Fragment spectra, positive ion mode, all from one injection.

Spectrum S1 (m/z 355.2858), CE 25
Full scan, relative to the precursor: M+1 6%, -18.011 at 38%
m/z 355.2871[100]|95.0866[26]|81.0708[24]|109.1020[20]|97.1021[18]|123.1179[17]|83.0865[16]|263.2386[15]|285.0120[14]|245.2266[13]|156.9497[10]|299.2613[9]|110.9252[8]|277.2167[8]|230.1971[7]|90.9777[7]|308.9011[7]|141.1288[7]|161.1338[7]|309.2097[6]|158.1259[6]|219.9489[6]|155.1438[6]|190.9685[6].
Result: Composition C21H39O4+; not identified further. RT = 12.7 min.
Assigned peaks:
  81.0708 = C6H9+
  83.0865 = C6H11+
  95.0866 = C7H11+
  97.1021 = C7H13+
  109.1020 = C8H13+
  123.1179 = C9H15+
  141.1288 = C9H17O+
  155.1438 = C10H19O+
  161.1338 = C12H17+
  263.2386 = C18H31O+ (loss of C3H8O3)
  299.2613 = C18H35O3+ (loss of C3H4O)
  355.2871 = C21H39O4+ precursor

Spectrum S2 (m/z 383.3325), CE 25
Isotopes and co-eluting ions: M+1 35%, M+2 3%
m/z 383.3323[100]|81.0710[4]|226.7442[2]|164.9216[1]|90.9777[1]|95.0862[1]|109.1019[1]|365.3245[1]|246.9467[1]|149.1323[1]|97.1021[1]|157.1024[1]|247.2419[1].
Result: Composition C27H43O+; not identified further. Class: Steroids and steroid derivatives. RT = 12.9 min.
Assigned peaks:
  81.0710 = C6H9+
  95.0862 = C7H11+
  97.1021 = C7H13+
  109.1019 = C8H13+
  157.1024 = C12H13+
  365.3245 = C27H41+ (loss of H2O)
  383.3323 = C27H43O+ precursor
Possible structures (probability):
  3,5-cholestadien-7-one, CC(C)CCCC(C)C1CCC2C3C(=O)C=C4C=CCCC4(C)C3CCC12C as [M+H]+ 0.21
  CC(C)CCCC(C)C1CCC2C3=CC=C4CC(=O)CCC4(C)C3CCC21C as [M+H]+ 0.12
  7-Oxocholesterol, CC(C)CCCC(C)C1CCC2C3C(=O)C=C4CC(O)CCC4(C)C3CCC12C as [M+H-H2O]+ 0.06
  CC(C)CCCC(C)C1CCC2C3C(C=O)=C4C=CCCC4(C)C3CCC12C as [M+H]+ 0.05
  CC(C)CCCC(C)C1CCC2C3CC(=O)C4=CC=CCC4(C)C3CCC12C as [M+H]+ 0.03
  not listed 0.53

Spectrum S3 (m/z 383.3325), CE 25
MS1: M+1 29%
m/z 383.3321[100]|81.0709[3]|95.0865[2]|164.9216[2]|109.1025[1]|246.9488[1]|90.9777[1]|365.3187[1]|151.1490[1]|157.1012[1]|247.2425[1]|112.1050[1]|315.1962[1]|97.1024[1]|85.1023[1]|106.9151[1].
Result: Composition C27H43O+; not identified further. Class: Steroids and steroid derivatives. RT = 12.7 min.
Assigned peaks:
  81.0709 = C6H9+
  85.1023 = C6H13+
  95.0865 = C7H11+
  97.1024 = C7H13+
  109.1025 = C8H13+
  151.1490 = C11H19+
  383.3321 = C27H43O+ precursor
Possible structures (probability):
  3,5-cholestadien-7-one, CC(C)CCCC(C)C1CCC2C3C(=O)C=C4C=CCCC4(C)C3CCC12C as [M+H]+ 0.21
  CC(C)CCCC(C)C1CCC2C3=CC=C4CC(=O)CCC4(C)C3CCC21C as [M+H]+ 0.12
  7-Oxocholesterol, CC(C)CCCC(C)C1CCC2C3C(=O)C=C4CC(O)CCC4(C)C3CCC12C as [M+H-H2O]+ 0.06
  CC(C)CCCC(C)C1CCC2C3C(C=O)=C4C=CCCC4(C)C3CCC12C as [M+H]+ 0.05
  CC(C)CCCC(C)C1CCC2C3CC(=O)C4=CC=CCC4(C)C3CCC12C as [M+H]+ 0.03
  not listed 0.53

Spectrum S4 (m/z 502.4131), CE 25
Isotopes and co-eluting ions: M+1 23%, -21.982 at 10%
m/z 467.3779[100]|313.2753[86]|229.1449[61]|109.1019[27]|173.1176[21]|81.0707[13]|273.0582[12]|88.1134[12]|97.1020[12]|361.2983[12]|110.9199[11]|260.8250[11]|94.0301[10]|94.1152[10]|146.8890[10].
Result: Best ion formula, uncertain: C28H56NO6+. RT = 12.8 min.
Assigned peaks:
  81.0707 = C6H9+
  97.1020 = C7H13+
  109.1019 = C8H13+
  229.1449 = C12H21O4+
  313.2753 = C19H37O3+
  361.2983 = C20H41O5+
  467.3779 = C28H51O5+ (loss of H2O + NH3)

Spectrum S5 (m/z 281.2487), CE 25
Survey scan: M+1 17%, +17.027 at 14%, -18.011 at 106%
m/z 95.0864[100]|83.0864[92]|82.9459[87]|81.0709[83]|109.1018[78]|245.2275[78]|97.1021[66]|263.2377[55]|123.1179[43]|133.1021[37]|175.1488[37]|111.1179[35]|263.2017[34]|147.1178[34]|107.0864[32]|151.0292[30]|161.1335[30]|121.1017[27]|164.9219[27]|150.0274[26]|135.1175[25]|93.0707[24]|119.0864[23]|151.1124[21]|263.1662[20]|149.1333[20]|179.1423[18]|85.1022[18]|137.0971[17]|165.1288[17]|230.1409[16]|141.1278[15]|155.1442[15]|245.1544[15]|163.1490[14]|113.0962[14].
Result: Composition C18H33O2+; not identified further. RT = 12.9 min.
Assigned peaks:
  81.0709 = C6H9+
  83.0864 = C6H11+
  85.1022 = C6H13+
  93.0707 = C7H9+
  95.0864 = C7H11+
  97.1021 = C7H13+
  107.0864 = C8H11+
  109.1018 = C8H13+
  111.1179 = C8H15+
  113.0962 = C7H13O+
  119.0864 = C9H11+
  121.1017 = C9H13+
  123.1179 = C9H15+
  133.1021 = C10H13+
  135.1175 = C10H15+
  137.0971 = C9H13O+
  141.1278 = C9H17O+
  147.1178 = C11H15+
  149.1333 = C11H17+
  151.1124 = C10H15O+
  155.1442 = C10H19O+
  163.1490 = C12H19+
  165.1288 = C11H17O+

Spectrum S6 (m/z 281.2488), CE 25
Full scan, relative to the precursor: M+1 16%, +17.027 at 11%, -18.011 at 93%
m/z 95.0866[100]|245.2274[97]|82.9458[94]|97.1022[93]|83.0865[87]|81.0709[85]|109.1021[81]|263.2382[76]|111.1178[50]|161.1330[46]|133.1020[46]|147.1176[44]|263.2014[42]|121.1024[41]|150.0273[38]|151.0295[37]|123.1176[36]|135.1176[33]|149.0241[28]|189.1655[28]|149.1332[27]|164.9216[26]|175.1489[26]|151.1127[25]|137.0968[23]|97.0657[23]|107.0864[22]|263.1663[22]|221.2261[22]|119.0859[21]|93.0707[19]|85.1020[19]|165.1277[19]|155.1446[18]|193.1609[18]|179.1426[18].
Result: Composition C18H33O2+; not identified further. Class: Fatty Acyls. RT = 12.7 min.
Assigned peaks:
  81.0709 = C6H9+
  83.0865 = C6H11+
  85.1020 = C6H13+
  93.0707 = C7H9+
  95.0866 = C7H11+
  97.0657 = C6H9O+
  97.1022 = C7H13+
  107.0864 = C8H11+
  109.1021 = C8H13+
  111.1178 = C8H15+
  119.0859 = C9H11+
  121.1024 = C9H13+
  123.1176 = C9H15+
  133.1020 = C10H13+
  135.1176 = C10H15+
  137.0968 = C9H13O+
  147.1176 = C11H15+
  149.1332 = C11H17+
  151.1127 = C10H15O+
  155.1446 = C10H19O+
  193.1609 = C13H21O+ (loss of C5H12O)

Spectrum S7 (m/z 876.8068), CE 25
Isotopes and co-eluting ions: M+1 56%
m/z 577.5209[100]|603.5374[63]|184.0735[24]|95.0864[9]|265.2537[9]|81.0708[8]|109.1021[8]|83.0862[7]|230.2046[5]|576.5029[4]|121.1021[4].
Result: Lipid: TG 52:2 (C55H102O6, [M+NH4]+). RT = 12.8 min.
Assigned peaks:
  81.0708 = C6H9+
  83.0862 = C6H11+
  95.0864 = C7H11+
  109.1021 = C8H13+
  121.1021 = C9H13+
  576.5029 = C36H66NO4+

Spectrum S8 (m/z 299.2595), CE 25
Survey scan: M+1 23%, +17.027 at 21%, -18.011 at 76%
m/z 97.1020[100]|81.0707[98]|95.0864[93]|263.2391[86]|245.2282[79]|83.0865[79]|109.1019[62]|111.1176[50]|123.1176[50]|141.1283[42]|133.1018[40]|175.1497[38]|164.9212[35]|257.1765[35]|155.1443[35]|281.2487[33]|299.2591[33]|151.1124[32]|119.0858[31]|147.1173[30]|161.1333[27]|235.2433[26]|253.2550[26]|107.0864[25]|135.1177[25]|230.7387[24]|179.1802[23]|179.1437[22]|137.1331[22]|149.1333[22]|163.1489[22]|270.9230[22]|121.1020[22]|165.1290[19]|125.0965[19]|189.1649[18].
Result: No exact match. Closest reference: FA 18:2 ([M+H]+ 281.2475), shifted by +18.0106 (+H2O). Ion formula C18H35O3+. The link is tentative. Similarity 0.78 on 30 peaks. RT = 12.9 min.
Assigned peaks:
  81.0707 = C6H9+
  83.0865 = C6H11+
  95.0864 = C7H11+
  97.1020 = C7H13+
  107.0864 = C8H11+
  109.1019 = C8H13+
  111.1176 = C8H15+
  119.0858 = C9H11+
  121.1020 = C9H13+
  123.1176 = C9H15+
  125.0965 = C8H13O+
  133.1018 = C10H13+
  135.1177 = C10H15+
  137.1331 = C10H17+
  141.1283 = C9H17O+
  147.1173 = C11H15+
  149.1333 = C11H17+
  151.1124 = C10H15O+
  155.1443 = C10H19O+
  161.1333 = C12H17+
  163.1489 = C12H19+
  179.1802 = C13H23+
  245.2282 = C18H29+ (loss of 3 H2O)
  263.2391 = C18H31O+ (loss of 2 H2O)
  299.2591 = C18H35O3+ precursor

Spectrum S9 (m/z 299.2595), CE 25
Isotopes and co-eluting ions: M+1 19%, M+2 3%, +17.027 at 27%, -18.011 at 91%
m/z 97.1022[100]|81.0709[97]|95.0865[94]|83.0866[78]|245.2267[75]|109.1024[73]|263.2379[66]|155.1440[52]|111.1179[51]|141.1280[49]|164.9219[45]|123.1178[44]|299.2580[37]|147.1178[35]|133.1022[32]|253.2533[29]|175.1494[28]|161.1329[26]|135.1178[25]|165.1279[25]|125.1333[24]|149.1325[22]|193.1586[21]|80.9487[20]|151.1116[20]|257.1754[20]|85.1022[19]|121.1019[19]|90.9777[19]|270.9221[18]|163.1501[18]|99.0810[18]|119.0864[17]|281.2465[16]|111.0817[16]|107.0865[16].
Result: Level 3: related to FA 18:2, with +H2O (+18.0106 Da). Ion formula C18H35O3+. The link is tentative. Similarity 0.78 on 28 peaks. RT = 12.7 min.
Assigned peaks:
  81.0709 = C6H9+
  83.0866 = C6H11+
  85.1022 = C6H13+
  95.0865 = C7H11+
  97.1022 = C7H13+
  99.0810 = C6H11O+
  107.0865 = C8H11+
  109.1024 = C8H13+
  111.0817 = C7H11O+
  111.1179 = C8H15+
  119.0864 = C9H11+
  121.1019 = C9H13+
  123.1178 = C9H15+
  125.1333 = C9H17+
  133.1022 = C10H13+
  135.1178 = C10H15+
  141.1280 = C9H17O+
  147.1178 = C11H15+
  155.1440 = C10H19O+
  161.1329 = C12H17+
  163.1501 = C12H19+
  299.2580 = C18H35O3+ precursor

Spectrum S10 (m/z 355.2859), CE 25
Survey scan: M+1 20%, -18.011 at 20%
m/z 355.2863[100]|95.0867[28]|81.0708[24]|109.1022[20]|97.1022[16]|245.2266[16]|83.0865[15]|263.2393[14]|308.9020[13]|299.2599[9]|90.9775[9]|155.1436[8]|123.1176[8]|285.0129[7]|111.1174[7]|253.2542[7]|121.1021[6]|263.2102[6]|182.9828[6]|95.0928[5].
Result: Composition C21H39O4+; not identified further. RT = 12.8 min.
Assigned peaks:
  81.0708 = C6H9+
  83.0865 = C6H11+
  95.0867 = C7H11+
  97.1022 = C7H13+
  109.1022 = C8H13+
  111.1174 = C8H15+
  121.1021 = C9H13+
  123.1176 = C9H15+
  155.1436 = C10H19O+
  253.2542 = C17H33O+
  263.2393 = C18H31O+ (loss of C3H8O3)
  299.2599 = C18H35O3+ (loss of C3H4O)
  355.2863 = C21H39O4+ precursor

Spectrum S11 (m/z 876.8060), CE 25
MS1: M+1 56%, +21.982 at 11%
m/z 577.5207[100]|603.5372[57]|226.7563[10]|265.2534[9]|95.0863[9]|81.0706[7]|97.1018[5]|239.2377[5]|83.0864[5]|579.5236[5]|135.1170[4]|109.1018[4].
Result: [M+NH4]+ of TG 52:2, C55H102O6 (rule-based lipid annotation). RT = 12.6 min.
Assigned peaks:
  81.0706 = C6H9+
  83.0864 = C6H11+
  95.0863 = C7H11+
  97.1018 = C7H13+
  109.1018 = C8H13+

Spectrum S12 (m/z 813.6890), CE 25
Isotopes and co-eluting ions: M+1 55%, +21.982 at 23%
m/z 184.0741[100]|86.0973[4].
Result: [M+H]+ of SM 42:2;O2, C47H93N2O6P. RT = 12.7 min.
Assigned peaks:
  86.0973 = C5H12N+
  184.0741 = C5H15NO4P+

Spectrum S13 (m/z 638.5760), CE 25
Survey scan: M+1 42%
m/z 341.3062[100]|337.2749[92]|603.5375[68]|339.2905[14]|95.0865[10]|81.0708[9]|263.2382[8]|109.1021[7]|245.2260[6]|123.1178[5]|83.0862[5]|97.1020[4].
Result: Level 3: DG 18:0_18:2 | C39H72O5 | [M+NH4]+. RT = 12.7 min.
Assigned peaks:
  81.0708 = C6H9+
  83.0862 = C6H11+
  95.0865 = C7H11+
  97.1020 = C7H13+
  109.1021 = C8H13+
  123.1178 = C9H15+
  263.2382 = C18H31O+
  603.5375 = C39H71O4+ (loss of H2O + NH3)

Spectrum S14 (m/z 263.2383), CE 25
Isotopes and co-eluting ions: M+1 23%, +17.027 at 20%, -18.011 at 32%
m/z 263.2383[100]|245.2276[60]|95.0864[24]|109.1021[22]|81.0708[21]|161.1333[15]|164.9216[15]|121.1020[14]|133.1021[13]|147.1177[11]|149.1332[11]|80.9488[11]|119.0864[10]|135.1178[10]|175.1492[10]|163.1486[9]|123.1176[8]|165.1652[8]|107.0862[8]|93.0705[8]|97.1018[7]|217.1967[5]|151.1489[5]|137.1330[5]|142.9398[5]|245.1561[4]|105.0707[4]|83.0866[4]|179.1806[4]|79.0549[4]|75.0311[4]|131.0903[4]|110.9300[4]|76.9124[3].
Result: Composition C18H31O+; not identified further. RT = 12.8 min.
Assigned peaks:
  79.0549 = C6H7+
  81.0708 = C6H9+
  83.0866 = C6H11+
  93.0705 = C7H9+
  95.0864 = C7H11+
  97.1018 = C7H13+
  105.0707 = C8H9+
  107.0862 = C8H11+
  109.1021 = C8H13+
  119.0864 = C9H11+
  121.1020 = C9H13+
  123.1176 = C9H15+
  133.1021 = C10H13+
  135.1178 = C10H15+
  137.1330 = C10H17+
  147.1177 = C11H15+
  149.1332 = C11H17+
  151.1489 = C11H19+
  161.1333 = C12H17+
  163.1486 = C12H19+
  165.1652 = C12H21+ (loss of C6H10O)
  175.1492 = C13H19+ (loss of C5H12O)
  179.1806 = C13H23+ (loss of C5H8O)
  217.1967 = C16H25+ (loss of C2H6O)
  245.2276 = C18H29+ (loss of H2O)
  263.2383 = C18H31O+ precursor

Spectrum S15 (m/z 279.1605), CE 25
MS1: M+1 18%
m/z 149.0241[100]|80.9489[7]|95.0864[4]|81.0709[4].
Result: Composition C16H23O4+; not identified further. RT = 12.7 min.
Assigned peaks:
  81.0709 = C6H9+
  95.0864 = C7H11+
  149.0241 = C8H5O3+

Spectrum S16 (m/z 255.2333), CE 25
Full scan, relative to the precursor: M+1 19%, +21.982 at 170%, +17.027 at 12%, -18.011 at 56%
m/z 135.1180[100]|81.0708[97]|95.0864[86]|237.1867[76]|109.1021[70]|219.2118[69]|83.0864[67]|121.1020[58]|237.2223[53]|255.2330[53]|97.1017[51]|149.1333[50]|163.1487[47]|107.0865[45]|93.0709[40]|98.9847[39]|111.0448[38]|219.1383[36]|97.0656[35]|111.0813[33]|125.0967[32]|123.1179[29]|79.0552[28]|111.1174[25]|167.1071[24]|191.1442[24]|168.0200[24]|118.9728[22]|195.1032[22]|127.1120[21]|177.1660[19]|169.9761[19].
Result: Composition C16H31O2+; not identified further. RT = 12.8 min.
Assigned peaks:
  79.0552 = C6H7+
  81.0708 = C6H9+
  83.0864 = C6H11+
  93.0709 = C7H9+
  95.0864 = C7H11+
  97.0656 = C6H9O+
  97.1017 = C7H13+
  107.0865 = C8H11+
  109.1021 = C8H13+
  111.0813 = C7H11O+
  111.1174 = C8H15+
  121.1020 = C9H13+
  123.1179 = C9H15+
  125.0967 = C8H13O+
  127.1120 = C8H15O+
  135.1180 = C10H15+
  177.1660 = C13H21+ (loss of C3H10O2)
  219.2118 = C16H27+ (loss of 2 H2O)
  255.2330 = C16H31O2+ precursor

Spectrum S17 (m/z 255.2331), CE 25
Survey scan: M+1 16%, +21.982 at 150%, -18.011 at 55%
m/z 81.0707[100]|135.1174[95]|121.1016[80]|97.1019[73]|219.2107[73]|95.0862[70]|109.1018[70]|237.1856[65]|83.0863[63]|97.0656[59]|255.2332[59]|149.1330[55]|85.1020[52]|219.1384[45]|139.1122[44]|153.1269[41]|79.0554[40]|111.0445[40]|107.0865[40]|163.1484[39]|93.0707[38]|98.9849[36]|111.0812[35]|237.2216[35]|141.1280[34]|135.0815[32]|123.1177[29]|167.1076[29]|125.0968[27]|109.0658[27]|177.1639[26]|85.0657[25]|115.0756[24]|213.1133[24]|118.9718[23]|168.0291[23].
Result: Composition C16H31O2+; not identified further. Class: Fatty Acyls. RT = 12.7 min.
Assigned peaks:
  79.0554 = C6H7+
  81.0707 = C6H9+
  83.0863 = C6H11+
  85.0657 = C5H9O+
  85.1020 = C6H13+
  93.0707 = C7H9+
  95.0862 = C7H11+
  97.0656 = C6H9O+
  97.1019 = C7H13+
  107.0865 = C8H11+
  109.0658 = C7H9O+
  109.1018 = C8H13+
  111.0812 = C7H11O+
  115.0756 = C6H11O2+
  121.1016 = C9H13+
  123.1177 = C9H15+
  125.0968 = C8H13O+
  135.1174 = C10H15+
  139.1122 = C9H15O+
  141.1280 = C9H17O+
  255.2332 = C16H31O2+ precursor

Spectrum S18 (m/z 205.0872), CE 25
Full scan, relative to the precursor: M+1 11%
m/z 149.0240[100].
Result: Composition C12H13O3+; not identified further. RT = 12.7 min.
Assigned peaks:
  149.0240 = C8H5O3+ (loss of C4H8)
Possible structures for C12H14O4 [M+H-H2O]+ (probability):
  Diethyl phthalate, CCOC(=O)c1ccccc1C(=O)OCC 0.27
  not listed 0.73

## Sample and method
Species: Mus musculus
Acquired on: Thermo Q Exactive Plus Orbitrap
Sample metadata: treatment: normal diet; genotype: LBP overexpression knock-in (LBP KI/KI); time: 16 weeks; material: liver; method: positive mode, reversed phase C18; chromatography: Reversed phase; ACQUITY UPLC CSH C18 (100 x 2.1mm,1.7um)
Data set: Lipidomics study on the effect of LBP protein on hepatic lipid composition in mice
